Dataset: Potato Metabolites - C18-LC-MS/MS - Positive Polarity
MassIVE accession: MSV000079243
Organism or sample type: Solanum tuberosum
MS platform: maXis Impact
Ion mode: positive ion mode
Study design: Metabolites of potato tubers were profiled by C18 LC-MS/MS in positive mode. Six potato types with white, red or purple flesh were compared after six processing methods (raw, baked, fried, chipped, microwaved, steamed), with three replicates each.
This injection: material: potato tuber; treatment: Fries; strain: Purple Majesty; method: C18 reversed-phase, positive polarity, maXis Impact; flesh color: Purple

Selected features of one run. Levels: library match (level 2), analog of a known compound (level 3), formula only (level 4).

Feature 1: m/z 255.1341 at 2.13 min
84.0820 11
94.0657 9 C6H8N+
120.0800 11 C8H10N+
127.0383 11 C6H7O3+
133.0887 12 C9H11N+•
148.1116 100 C10H14N+
158.0963 9 C11H12N+ (CH7NO4 lost)
163.1225 10 C10H15N2+ (C2H4O4 lost)
175.1236 18 C11H15N2+ (CH4O4 lost)
192.1012 22 C11H14NO2+ (CH5NO2 lost)
Call: Ion C12H19N2O4+, likely [M+H]+ of C12H18N2O4; structure open. (p = 0.87).
Ranked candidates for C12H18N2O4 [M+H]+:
  pyrraline, NC(CCCCn1c(C=O)ccc1CO)C(=O)O: 0.30
  other: 0.70

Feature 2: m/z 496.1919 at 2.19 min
132.0809 3
144.0806 4 C10H10N+
146.0596 22 C9H8NO+
159.0897 4
170.0578 2
188.0704 100 C11H10NO2+
189.0727 14
205.0962 16 C11H13N2O2+
206.1024 3
246.0972 3
Call: Composition C22H30N3O10+; not identified further. Likely class: Carboxylic acids and derivatives. (p = 0.91)

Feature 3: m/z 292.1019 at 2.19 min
136.0733 17
138.0176 47 C6H4NO3+
150.0178 31 C7H4NO3+
164.0708 27 C9H10NO2+
168.0629 21
182.0803 28 C9H12NO3+
188.0718 20
192.0648 100 C10H10NO3+
210.0740 25
228.0890 34
Call: Ion C11H18NO8+, likely [M+H]+ of C11H17NO8; structure open. Likely class: Carboxylic acids and derivatives. (p = 0.96).
Ranked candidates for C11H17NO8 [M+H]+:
  CC(C)C(NC(=O)CC(O)(CC(=O)O)C(=O)O)C(=O)O (in silico): 0.10
  CC(C)C(NC(=O)C(O)(CC(=O)O)CC(=O)O)C(=O)O (in silico): 0.08
  other: 0.82

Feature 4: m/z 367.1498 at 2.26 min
130.0640 23 C9H8N+ indolylmethyl (quinolinium)
132.0806 15 C9H10N+
144.0801 46 C10H10N+
146.0596 80 C9H8NO+
156.0796 31 C11H10N+
168.0798 17 C12H10N+
170.0603 16 C11H8NO+
188.0702 100 C11H10NO2+
229.0961 32 C13H13N2O2+
332.1118 28 C17H18NO6+ (H2O + NH3 lost)
Call: 1-beta-D-Glucopyranosyl-L-tryptophan, C17H22N2O7, [M+H]+, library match (level 2). SMILES NC(Cc1cn(C2OC(CO)C(O)C(O)C2O)c2ccccc12)C(=O)O. Compound class: Nucleosides, nucleotides, and analogues > Nucleoside and nucleotide analogues.

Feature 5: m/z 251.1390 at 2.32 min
89.0389 5 C7H5+
107.0495 3
117.0330 17 C8H5O+
135.0437 33 C8H7O2+
136.0466 4
145.0282 26
146.0315 2
163.0390 100 C9H7O3+ (C4H12N2 lost)
164.0420 10
234.1133 3
Call: Composition C13H19N2O3+; not identified further. Likely class: Cinnamic acids and derivatives. (p = 1.00)

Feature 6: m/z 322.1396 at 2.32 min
202.0970 23 C11H12N3O+
215.1042 26 C12H13N3O+•
216.1121 59 C12H14N3O+
220.1100 18 C13H16O3+•
232.1075 83 C12H14N3O2+ (C3H6O3 lost)
244.1071 98 C13H14N3O2+ (C2H6O3 lost)
258.1224 21 C14H16N3O2+ (CH2O2 + H2O lost)
262.1183 100 C13H16N3O3+ (C2H4O2 lost)
286.1179 24 C15H16N3O3+ (2 H2O lost)
304.1276 19 C15H18N3O4+ (H2O lost)
Call: Ion C15H20N3O5+, likely [M+H]+ of C15H19N3O5; structure open. (p = 0.98)

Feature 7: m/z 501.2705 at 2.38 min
89.1068 4
145.0286 4
163.0388 84 C9H7O3+
164.0425 10
165.0435 2
234.1123 27 C13H16NO3+
235.1155 4
251.1395 100 C13H19N2O3+
252.1430 19
253.1444 2
Call: Composition C26H37N4O6+; not identified further. Likely class: Cinnamic acids and derivatives. (p = 1.00)

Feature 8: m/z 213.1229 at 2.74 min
94.0526 34 C5H6N2+•
121.0765 31 C7H9N2+ (C3H8O3 lost)
122.0829 96 C7H10N2+•
123.0904 99 C7H11N2+ (C3H6O3 lost)
133.0759 29 C8H9N2+ (C2H8O3 lost)
134.0830 48 C8H10N2+•
135.0906 100 C8H11N2+ (C2H6O3 lost)
147.0910 64 C9H11N2+ (CH6O3 lost)
149.1057 84
177.0997 62
Call: Ion C10H17N2O3+, likely [M+H]+ of C10H16N2O3; structure open. Likely class: Diazines. (p = 0.96).
Ranked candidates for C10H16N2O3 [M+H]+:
  4-(5,6-dimethylpyrazin-2-yl)butane-1,2,3-triol, Cc1ncc(CC(O)C(O)CO)nc1C: 0.13
  Cc1cnc(C)c(CC(O)C(O)CO)n1 (in silico): 0.06
  Cc1cnc(CC(O)C(O)CO)c(C)n1 (in silico): 0.03
  other: 0.78

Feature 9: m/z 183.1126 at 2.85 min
106.0659 19 C7H8N+ (C2H7NO2 lost)
108.0674 68 C6H8N2+•
109.0750 100 C6H9N2+ (C3H6O2 lost)
121.0763 32 C7H9N2+ (C2H6O2 lost)
122.0819 29
131.0587 30
132.0670 93 C8H8N2+•
133.0736 34
145.0762 45
147.0922 46 C9H11N2+ (2 H2O lost)
Call: Ion C9H15N2O2+, likely [M+H]+ of C9H14N2O2; structure open. Likely class: Diazines. (p = 0.94)

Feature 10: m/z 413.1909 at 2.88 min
145.0274 8 C9H5O2+
150.0899 5
163.0384 100 C9H7O3+
164.0415 11
167.1182 7 C9H15N2O+
180.1001 4
197.1253 4
216.1200 5
234.1118 10 C13H16NO3+
329.1490 15 C18H21N2O4+ (CH8O4 lost)
Call: Ion C19H29N2O8+, likely [M+H]+ of C19H28N2O8; structure open. (p = 0.92).
Ranked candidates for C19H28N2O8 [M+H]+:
  O=C(C=Cc1ccc(O)c(O)c1)NCCCCNCC(=O)C(O)C(O)C(O)CO (in silico): 0.17
  other: 0.83

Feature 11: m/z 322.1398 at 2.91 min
146.0693 11
215.1057 22 C14H15O2+
216.1122 45 C12H14N3O+
232.1077 47 C12H14N3O2+ (C3H6O3 lost)
244.1072 97 C13H14N3O2+ (C2H6O3 lost)
258.1254 17
262.1180 100 C13H16N3O3+ (C2H4O2 lost)
263.1211 11
286.1178 24 C15H16N3O3+ (2 H2O lost)
304.1305 12 C15H18N3O4+ (H2O lost)
Call: Ion C15H20N3O5+, likely [M+H]+ of C15H19N3O5; structure open. (p = 0.98)

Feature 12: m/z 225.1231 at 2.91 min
107.0617 6
132.0671 7
144.0801 7 C10H10N+ (CH7NO3 lost)
146.0813 7 C6H12NO3+ (C5H5N lost)
161.1071 100 C10H13N2+ (CH2O2 + H2O lost)
162.1107 16
177.1394 6
189.1403 11
207.1119 24 C11H15N2O2+ (H2O lost)
207.1504 6
Call: Ion C11H17N2O3+, likely [M+H]+ of C11H16N2O3; structure open. (p = 0.94)

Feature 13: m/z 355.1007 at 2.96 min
89.0371 3
117.0328 7 C8H5O+
135.0435 19 C8H7O2+
145.0281 23 C9H5O2+
146.0318 3
163.0385 100 C9H7O3+
164.0418 10
Call: C16H18O9, seen as [M+H]+. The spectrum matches Chlorogenic Acid, O=C(C=Cc1ccc(O)c(O)c1)OC1CC(O)(C(=O)O)CC(O)C1O (MSI level 2). The isomer Cryptochlorogenic acid (O=C(C=Cc1ccc(O)c(O)c1)OC1C(O)CC(O)(C(=O)O)CC1O) fits about as well.

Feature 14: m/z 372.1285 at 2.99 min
111.0395 9
117.0330 8 C8H5O+
135.0440 19 C8H7O2+
138.0933 8
145.0270 21 C9H5O2+
163.0380 100 C9H7O3+
164.0415 9
227.0584 9
229.0988 7
237.0020 8
Call: Composition C16H22NO9+; not identified further. Likely class: Cinnamic acids and derivatives. (p = 0.99)

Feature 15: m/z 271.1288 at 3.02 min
133.0713 32
134.0817 31 C5H12NO3+
135.0916 60 C8H11N2+
147.0911 74 C9H11N2+
161.1051 59
163.0860 25 C9H11N2O+
177.1014 25 C10H13N2O+ (C2H6O4 lost)
189.1028 100 C11H13N2O+ (CH6O4 lost)
207.1125 49 C11H15N2O2+ (CH2O2 + H2O lost)
235.1053 25
Call: Ion C12H19N2O5+, likely [M+H]+ of C12H18N2O5; structure open. (p = 0.95)

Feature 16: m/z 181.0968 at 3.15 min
107.0586 9
108.0669 6
109.0747 7
118.0526 4
121.0756 60 C7H9N2+ (C2H4O2 lost)
122.0820 17
133.0756 100 C8H9N2+ (CH4O2 lost)
134.0793 10
135.0913 10 C8H11N2+ (CH2O2 lost)
145.0740 6
Call: Composition C9H13N2O2+; not identified further. (p = 1.00)

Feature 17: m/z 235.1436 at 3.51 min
91.0542 13 C7H7+
119.0485 47 C8H7O+
120.0521 5
147.0436 100 C9H7O2+ (C4H12N2 lost)
147.0864 3
148.0464 10
218.1172 3 C13H16NO2+ (NH3 lost)
235.1423 2 C13H19N2O2+ precursor
Call: Formula C13H18N2O2, ion [M+H]+. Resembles Coumaroyl putrescin (NCCCCNC(=O)C=Cc1ccc(O)cc1) but not peak for peak; possibly an isomer.

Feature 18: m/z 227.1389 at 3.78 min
122.0833 29 C7H10N2+•
135.0914 16 C8H11N2+ (C3H8O3 lost)
136.0981 33 C8H12N2+•
137.1061 100 C8H13N2+ (C3H6O3 lost)
148.0991 20 C9H12N2+•
149.1069 37 C9H13N2+ (C2H6O3 lost)
161.1070 30 C10H13N2+ (CH6O3 lost)
163.1229 50 C10H15N2+ (CH2O2 + H2O lost)
191.1179 35 C11H15N2O+ (2 H2O lost)
227.1397 17 C11H19N2O3+ precursor
Call: Ion C11H19N2O3+, likely [M+H]+ of C11H18N2O3; structure open. Likely class: Diazines. (p = 0.99)

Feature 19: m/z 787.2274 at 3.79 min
317.0648 100 C16H13O7+
318.0689 16
319.0706 3
479.1165 12 C22H23O12+
480.1211 3
625.1753 14 C28H33O16+
626.1764 6
787.2266 7 C34H43O21+ precursor
Call: Composition C34H43O21+; not identified further. Likely class: Flavonoids. (p = 1.00).
Ranked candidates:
  COc1cc(-c2oc3cc(OC4OC(COC5OC(C)C(O)C(O)C5O)C(O)C(O)C4O)cc(O)c3c(=O)c2OC2OC(CO)C(O)C(O)C2O)ccc1O as [M+H]+: 0.12
  COc1cc(-c2oc3cc(OC4OC(CO)C(O)C(O)C4O)cc(O)c3c(=O)c2OC2OC(COC3OC(C)C(O)C(O)C3O)C(O)C(O)C2O)ccc1O as [M+H]+: 0.08
  COc1ccc(-c2oc3cc(OC4OC(CO)C(O)C(O)C4O)cc(O)c3c(=O)c2OC2OC(COC3OC(C)C(O)C(O)C3O)C(O)C(O)C2O)cc1O as [M+H]+: 0.07
  COc1cc(-c2[o+]c3cc(O)cc(OC4OC(CO)C(O)C(O)C4O)c3cc2OC2OC(COC3OC(C)C(O)C(O)C3O)C(O)C(O)C2O)cc(O)c1O as [M]+: 0.07
  other: 0.66

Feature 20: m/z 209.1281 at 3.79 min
93.0572 32 C6H7N+•
108.0677 26 C6H8N2+•
109.0754 32 C6H9N2+
121.0761 16 C7H9N2+ (C4H8O2 lost)
125.0464 34 C6H7NO2+•
147.0912 25 C9H11N2+ (C2H6O2 lost)
148.0980 21
149.1068 14 C9H13N2+ (C2H4O2 lost)
163.1225 100 C10H15N2+ (CH2O2 lost)
209.1277 74 C11H17N2O2+ precursor
Call: Composition C11H17N2O2+; not identified further. Likely class: Carboxylic acids and derivatives. (p = 0.99)

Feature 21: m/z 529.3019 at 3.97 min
129.1387 12 C7H17N2+
163.0379 23 C9H7O3+
220.0959 89 C12H14NO3+
221.0990 12
222.1122 100 C12H16NO3+
223.1155 16
291.1689 54 C16H23N2O3+
293.1854 71 C16H25N2O3+
294.1891 21
529.2996 22 C28H41N4O6+ precursor
Call: Ion C28H41N4O6+, likely [M+H]+ of C28H40N4O6; structure open. Likely class: Phenols. (p = 0.97)

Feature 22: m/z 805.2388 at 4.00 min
163.0411 27
167.0341 64 C8H7O4+
168.0361 7
209.0439 100 C10H9O5+
210.0461 11
317.0632 22 C16H13O7+
335.0753 93 C16H15O8+
336.0801 16
359.0788 7 C11H19O13+
377.0881 6 C18H17O9+
Call: Ion C34H45O22+, likely [M+H]+ of C34H44O22; structure open. Likely class: Flavonoids. (p = 0.96)

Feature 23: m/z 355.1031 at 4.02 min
117.0334 8 C8H5O+
135.0438 23 C8H7O2+
145.0283 21 C9H5O2+
163.0397 100
164.0421 9
Call: [M+H]+ of Chlorogenic Acid (C16H18O9); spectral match. O=C(C=Cc1ccc(O)c(O)c1)OC1CC(O)(C(=O)O)CC(O)C1O Could also be Cryptochlorogenic acid (O=C(C=Cc1ccc(O)c(O)c1)OC1C(O)CC(O)(C(=O)O)CC1O).

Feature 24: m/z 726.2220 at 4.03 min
145.0269 2
163.0387 100 C9H7O3+
164.0413 11
355.1013 19 C16H19O9+
356.1059 4
Call: Ion C32H40NO18+, likely [M+NH4]+ of C32H36O18; structure open. Likely class: Organooxygen compounds. (p = 0.94)

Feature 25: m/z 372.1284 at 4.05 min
117.0326 3
135.0432 12 C8H7O2+
145.0278 13 C9H5O2+
163.0385 100 C9H7O3+
164.0414 11
226.0836 2
Call: Ion C16H22NO9+, likely [M+NH4]+ of C16H18O9; structure open. Likely class: Cinnamic acids and derivatives. (p = 1.00).
Ranked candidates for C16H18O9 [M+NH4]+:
  Chlorogenic Acid, O=C(C=Cc1ccc(O)c(O)c1)OC1CC(O)(C(=O)O)CC(O)C1O: 0.10
  other: 0.90

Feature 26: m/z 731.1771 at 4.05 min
163.0387 39 C9H7O3+
164.0431 10
215.0537 4 C9H11O6+
355.1024 3
359.0704 3
374.0754 3
377.0834 100
378.0876 17
379.0876 5
411.0570 3
Call: Composition C32H36NaO18+; not identified further. Likely class: Organooxygen compounds. (p = 1.00)

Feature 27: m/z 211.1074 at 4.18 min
82.0661 11
87.0447 14 C4H7O2+
94.0655 12 C6H8N+
120.0797 10 C8H10N+ (C2H5NO3 lost)
122.0965 15 C8H12N+ (C2H3NO3 lost)
132.0804 18 C9H10N+ (CH5NO3 lost)
150.0914 100 C9H12NO+ (CH3NO2 lost)
151.0939 17
168.1009 11 C9H14NO2+ (HNCO lost)
176.0703 19 C10H10NO2+ (H2O + NH3 lost)
Call: Ion C10H15N2O3+, likely [M+H]+ of C10H14N2O3; structure open. (p = 0.96)

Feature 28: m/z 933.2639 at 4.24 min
147.0449 4
167.0321 5
317.0648 100 C16H13O7+
318.0680 17
319.0674 4
479.1173 16 C22H23O12+
480.1194 5
771.2126 14 C37H39O18+
772.2169 5
933.2667 7 C43H49O23+ precursor
Call: [M]+ of Petunidin-3-coumaroyl rutinoside-5-glucoside (C43H49O23); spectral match. COc1cc(-c2[o+]c3cc(O)cc(OC4OC(CO)C(O)C(O)C4O)c3cc2OC2OC(COC3OC(C)C(OC(=O)C=Cc4ccc(O)cc4)C(O)C3O)C(O)C(O)C2O)cc(O)c1O Regioisomers cannot be ruled out by MS2.

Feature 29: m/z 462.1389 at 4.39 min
117.0330 6 C8H5O+
124.0385 39 C6H6NO2+
125.0455 4
145.0275 47 C9H5O2+
146.0289 5
147.0426 6
177.0539 100 C10H9O3+
178.0558 11
321.0937 7
460.2141 4
Call: Ion C22H24NO10+, likely [M+H]+ of C22H23NO10; structure open. Likely class: Cinnamic acids and derivatives. (p = 0.91).
Ranked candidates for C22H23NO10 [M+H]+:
  COc1cc(C=CC(=O)OCC2OC(OC(=O)c3cccnc3)C(O)C(O)C2O)ccc1O (in silico): 0.10
  COc1cc(C=CC(=O)OCC2OC([n+]3cccc(C(=O)[O-])c3)C(O)C(O)C2O)ccc1O (in silico): 0.06
  other: 0.84

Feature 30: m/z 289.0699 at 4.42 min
107.0497 35 C7H7O+
121.0280 17 C7H5O2+
149.0235 68 C8H5O3+
153.0177 69 C7H5O4+
169.0646 11 C12H9O+
197.0608 19
215.0695 100 C13H11O3+ (C2H2O3 lost)
216.0711 17
243.0648 13 C14H11O4+ (CH2O2 lost)
271.0584 10 C15H11O5+ (H2O lost)
Call: Formula C15H12O6, ion [M+H]+. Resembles Dihydrokaempferol (O=C1c2c(O)cc(O)cc2OC(c2ccc(O)cc2)C1O) but not peak for peak; possibly an isomer.

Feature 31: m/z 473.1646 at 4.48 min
111.0432 4 C6H7O2+
119.0488 5 C8H7O+
147.0437 100 C9H7O2+
148.0463 13
169.0496 4
173.0612 2
213.0902 4
215.0694 2
293.1012 32 C15H17O6+
294.1045 6
Call: Ion C21H29O12+, likely [M+H]+ of C21H28O12; structure open. (p = 0.94).
Ranked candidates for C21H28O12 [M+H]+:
  CC1OC(OCC2OC(O)C(O)C(O)C2O)C(O)C(O)C1OC(=O)C=Cc1ccc(O)cc1 (in silico): 0.10
  CC1OC(OCC2OC(O)C(O)C(O)C2O)C(OC(=O)C=Cc2ccc(O)cc2)C(O)C1O (in silico): 0.05
  other: 0.85

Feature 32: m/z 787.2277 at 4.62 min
147.0438 24 C9H7O2+
317.0644 100 C16H13O7+
318.0709 15 C16H14O7+•
319.0710 6
331.0873 6 C10H19O12+
479.1148 16 C22H23O12+
480.1226 6
625.1785 8
626.1789 6
787.2171 16
Call: Composition C34H43O21+; not identified further. Likely class: Flavonoids. (p = 0.98).
Ranked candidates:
  COc1cc(-c2[o+]c3cc(O)cc(OC4OC(CO)C(O)C(O)C4O)c3cc2OC2OC(COC3OC(C)C(O)C(O)C3O)C(O)C(O)C2O)cc(O)c1O as [M]+: 0.19
  COc1ccc(-c2oc3cc(OC4OC(CO)C(O)C(O)C4O)cc(O)c3c(=O)c2OC2OC(COC3OC(C)C(O)C(O)C3O)C(O)C(O)C2O)cc1O as [M+H]+: 0.06
  COc1cc(-c2oc3cc(OC4OC(COC5OC(C)C(O)C(O)C5O)C(O)C(O)C4O)cc(O)c3c(=O)c2OC2OC(CO)C(O)C(O)C2O)ccc1O as [M+H]+: 0.05
  other: 0.70

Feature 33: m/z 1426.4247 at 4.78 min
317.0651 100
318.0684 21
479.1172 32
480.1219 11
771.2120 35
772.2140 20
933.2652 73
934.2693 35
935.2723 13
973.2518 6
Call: Unassigned.

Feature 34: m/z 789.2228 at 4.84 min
147.0433 100 C9H7O2+
148.0456 16
167.0327 43 C8H7O4+
209.0452 51 C10H9O5+
210.0485 10
213.0905 9 C14H13O2+
293.1021 65 C15H17O6+
294.1030 10
317.0644 38 C16H13O7+
335.0766 52 C16H15O8+
Call: Ion C37H41O19+, likely [M+H]+ of C37H40O19; structure open. Likely class: Flavonoids. (p = 0.97)

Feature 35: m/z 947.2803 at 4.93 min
317.0654 3
331.0816 100 C17H15O7+
332.0844 19
333.0865 4
493.1339 17 C23H25O12+
494.1358 4
785.2279 14 C38H41O18+
786.2314 6
787.2340 2
947.2803 10 C44H51O23+ precursor
Call: Composition C44H51O23+; not identified further. Likely class: Flavonoids. (p = 0.99)

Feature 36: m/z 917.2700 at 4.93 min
301.0711 100 C16H13O6+
302.0738 20
303.0721 3 C12H15O9+
463.1229 17 C22H23O11+
464.1249 3
755.2174 15 C37H39O17+
756.2208 6
917.2701 8 C43H49O22+ precursor
Call: C43H49O22, [M]+, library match (level 2). SMILES COc1cc(-c2[o+]c3cccc(OC4OC(CO)C(O)C(O)C4O)c3cc2OC2OC(COC3OC(C)C(OC(=O)C=Cc4ccc(O)cc4)C(O)C3O)C(O)C(O)C2O)cc(O)c1O A positional isomer or stereoisomer could give the same spectrum.

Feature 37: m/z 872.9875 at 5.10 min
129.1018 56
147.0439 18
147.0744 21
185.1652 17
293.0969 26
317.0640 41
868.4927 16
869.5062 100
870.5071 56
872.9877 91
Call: Unassigned.

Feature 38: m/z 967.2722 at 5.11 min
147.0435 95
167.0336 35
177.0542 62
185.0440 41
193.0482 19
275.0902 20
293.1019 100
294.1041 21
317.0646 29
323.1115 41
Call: No confident match or formula.
